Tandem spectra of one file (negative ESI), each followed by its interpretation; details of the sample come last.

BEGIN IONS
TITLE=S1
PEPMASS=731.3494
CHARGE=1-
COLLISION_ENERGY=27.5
55.0188 2 C3H3O-
57.0345 3 C3H5O-
59.0138 19 C2H3O2-
71.0138 23 C3H3O2-
72.9931 6 C2HO3-
73.0295 5 C3H5O2-
75.0087 15 C2H3O3-
83.0138 2 C4H3O2-
85.0295 24 C4H5O2-
87.0088 6 C3H3O3-
89.0244 5 C3H5O3-
95.0139 5 C5H3O2-
99.0088 10 C4H3O3-
101.0244 6 C4H5O3-
113.0245 20 C5H5O3-
175.0249 2 C6H7O6-
249.0611 3
267.0718 3
303.2334 6 C20H31O2-
481.2815 4 C26H41O8-
553.3003 3
731.3492 100 C35H55O16- precursor
END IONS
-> Likely formula C35H56O16 ([M-H]-, ion C35H55O16-). Estimated probability 0.95.

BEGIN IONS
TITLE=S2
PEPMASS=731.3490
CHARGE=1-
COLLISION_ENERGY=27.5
55.0187 3
59.0138 100 C2H3O2-
71.0138 53 C3H3O2-
73.0295 9 C3H5O2-
83.0137 5 C4H3O2-
85.0295 20 C4H5O2-
87.0087 6 C3H3O3-
89.0244 32 C3H5O3-
95.0139 7 C5H3O2-
101.0244 28 C4H5O3-
113.0245 32 C5H5O3-
119.0350 11 C4H7O4-
161.0458 6 C6H9O5-
179.0559 6 C6H11O6-
465.2844 6
483.2970 10 C26H43O8-
627.3381 77
628.3408 19
645.3492 67 C32H53O13- loss of C3H2O3
645.4590 4
646.3531 19
687.3605 12 C34H55O14- loss of CO2
END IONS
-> Likely formula C35H56O16 ([M-H]-, ion C35H55O16-). Estimated probability 0.94.

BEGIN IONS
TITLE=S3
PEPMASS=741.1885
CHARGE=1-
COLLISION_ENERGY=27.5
61.9882 3
151.0036 2
183.0445 2
191.0555 4
211.0401 2
227.0347 10 C13H7O4-
255.0298 38
256.0339 4
283.0247 56
284.0321 34
285.0402 52
286.0440 4
446.0849 6
579.1353 100 C26H27O15- loss of C6H10O5
580.1382 17
741.1893 4 C32H37O20- precursor
END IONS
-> Likely formula C32H38O20 ([M-H]-, ion C32H37O20-). Likely class: Flavonoids. Estimated probability 1.00.
Chance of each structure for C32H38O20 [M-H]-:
O=c1c(OC2OC(CO)C(O)C(O)C2OC2OCC(O)(CO)C2O)c(-c2ccc(O)cc2)oc2cc(OC3OC(CO)C(O)C(O)C3O)cc(O)c12 (in silico), p=11%
O=c1c(OC2OC(CO)C(O)C(O)C2OC2OCC(O)C(O)C2O)c(-c2ccc(O)cc2)oc2cc(OC3OC(CO)C(O)C(O)C3O)cc(O)c12, p=5%
something else, p=84%

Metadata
Study organism: Lycium chinense
Instrument: Q Exactive
Dataset: Reference metabolome of Lycium chinense, several tissues, redundant spectra removed
